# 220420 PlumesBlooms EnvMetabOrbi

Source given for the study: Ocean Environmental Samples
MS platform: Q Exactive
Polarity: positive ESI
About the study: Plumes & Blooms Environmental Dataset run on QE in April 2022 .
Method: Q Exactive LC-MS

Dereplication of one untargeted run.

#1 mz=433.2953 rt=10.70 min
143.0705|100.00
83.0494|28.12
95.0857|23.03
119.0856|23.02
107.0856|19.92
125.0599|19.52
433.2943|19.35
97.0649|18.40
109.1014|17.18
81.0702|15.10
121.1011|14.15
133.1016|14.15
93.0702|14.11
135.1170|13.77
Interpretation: The ion is C26H41O5+. Estimated probability 1.00.
Peak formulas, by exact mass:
  81.0702: C6H9+
  83.0494: C5H7O+
  93.0702: C7H9+
  95.0857: C7H11+
  97.0649: C6H9O+
  107.0856: C8H11+
  109.1014: C8H13+
  119.0856: C9H11+
  121.1011: C9H13+
  125.0599: C7H9O2+
  133.1016: C10H13+
  135.1170: C10H15+
  143.0705: C7H11O3+
  433.2943: C26H41O5+ (precursor)

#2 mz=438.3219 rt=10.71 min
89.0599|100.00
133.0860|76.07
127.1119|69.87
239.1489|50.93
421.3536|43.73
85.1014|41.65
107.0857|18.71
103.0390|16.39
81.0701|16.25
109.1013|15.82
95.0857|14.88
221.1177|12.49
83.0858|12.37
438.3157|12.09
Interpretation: The ion is C25H44NO5+. Estimated probability 0.97.
Peak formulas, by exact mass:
  81.0701: C6H9+
  83.0858: C6H11+
  85.1014: C6H13+
  95.0857: C7H11+
  103.0390: C4H7O3+
  107.0857: C8H11+
  109.1013: C8H13+
  127.1119: C8H15O+
  221.1177: C13H17O3+

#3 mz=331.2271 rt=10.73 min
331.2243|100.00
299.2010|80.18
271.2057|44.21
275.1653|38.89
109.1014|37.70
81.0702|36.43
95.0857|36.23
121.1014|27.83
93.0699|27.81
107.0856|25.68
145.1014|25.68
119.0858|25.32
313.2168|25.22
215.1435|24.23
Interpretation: Unknown.

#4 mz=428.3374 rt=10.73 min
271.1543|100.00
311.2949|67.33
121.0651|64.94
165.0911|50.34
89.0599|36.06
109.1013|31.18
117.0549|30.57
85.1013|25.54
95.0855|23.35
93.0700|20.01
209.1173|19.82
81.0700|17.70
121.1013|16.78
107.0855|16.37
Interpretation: Tentative composition C24H46NO5+. Estimated probability 0.85.
Peak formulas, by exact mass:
  81.0700: C6H9+
  85.1013: C6H13+
  93.0700: C7H9+
  95.0855: C7H11+
  107.0855: C8H11+
  109.1013: C8H13+
  117.0549: C5H9O3+
  121.0651: C8H9O+
  121.1013: C9H13+
  165.0911: C10H13O2+
  209.1173: C12H17O3+
  271.1543: C14H23O5+
  311.2949: C20H39O2+

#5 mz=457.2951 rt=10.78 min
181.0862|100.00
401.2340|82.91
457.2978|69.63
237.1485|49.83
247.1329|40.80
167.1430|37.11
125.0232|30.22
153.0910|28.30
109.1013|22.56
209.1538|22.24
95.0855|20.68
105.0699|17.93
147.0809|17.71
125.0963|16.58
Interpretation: The ion is C28H41O5+. Estimated probability 0.99.
Peak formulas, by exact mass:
  95.0855: C7H11+
  105.0699: C8H9+
  109.1013: C8H13+
  125.0232: C6H5O3+
  125.0963: C8H13O+
  147.0809: C10H11O+
  153.0910: C9H13O2+
  167.1430: C11H19O+
  181.0862: C10H13O3+
  209.1538: C13H21O2+
  237.1485: C14H21O3+
  247.1329: C15H19O3+
  457.2978: C28H41O5+ (precursor)

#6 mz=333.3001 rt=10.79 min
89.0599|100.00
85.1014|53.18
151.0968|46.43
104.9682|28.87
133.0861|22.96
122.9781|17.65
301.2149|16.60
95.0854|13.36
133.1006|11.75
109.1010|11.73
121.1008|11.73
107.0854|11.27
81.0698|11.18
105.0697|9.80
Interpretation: Likely formula C19H40O4 ([M+H]+, ion C19H41O4+). Class: Organooxygen compounds. Estimated probability 0.95.
Peak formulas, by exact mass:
  81.0698: C6H9+
  85.1014: C6H13+
  95.0854: C7H11+
  105.0697: C8H9+
  107.0854: C8H11+
  109.1010: C8H13+
  121.1008: C9H13+
  133.1006: C10H13+
  151.0968: C6H15O4+
Chance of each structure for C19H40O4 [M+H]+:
  2-[2-(2-tridecoxyethoxy)ethoxy]ethanol, CCCCCCCCCCCCCOCCOCCOCCO, p=46%
  none of these, p=54%

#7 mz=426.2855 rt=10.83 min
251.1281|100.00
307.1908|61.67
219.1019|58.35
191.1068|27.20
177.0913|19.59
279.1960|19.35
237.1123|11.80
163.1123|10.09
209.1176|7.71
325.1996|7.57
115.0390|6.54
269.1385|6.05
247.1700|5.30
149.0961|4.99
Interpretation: Likely formula C23H36O6 ([M+NH4]+, ion C23H40NO6+). Estimated probability 0.97.
Peak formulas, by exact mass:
  115.0390: C5H7O3+
  149.0961: C10H13O+
  163.1123: C11H15O+
  177.0913: C11H13O2+
  191.1068: C12H15O2+
  209.1176: C12H17O3+
  219.1019: C13H15O3+
  237.1123: C13H17O4+
  247.1700: C16H23O2+
  251.1281: C14H19O4+
  269.1385: C14H21O5+
  279.1960: C17H27O3+
  307.1908: C18H27O4+

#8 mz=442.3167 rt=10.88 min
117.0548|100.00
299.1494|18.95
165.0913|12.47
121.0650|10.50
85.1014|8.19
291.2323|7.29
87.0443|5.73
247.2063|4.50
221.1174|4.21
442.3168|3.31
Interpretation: The ion is C24H44NO6+. Class: Phenol ethers. Estimated probability 1.00.
Peak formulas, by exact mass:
  85.1014: C6H13+
  87.0443: C4H7O2+
  117.0548: C5H9O3+
  121.0650: C8H9O+
  165.0913: C10H13O2+
  221.1174: C13H17O3+
  247.2063: C17H27O+
  291.2323: C19H31O2+
  299.1494: C15H23O6+
  442.3168: C24H44NO6+ (precursor)
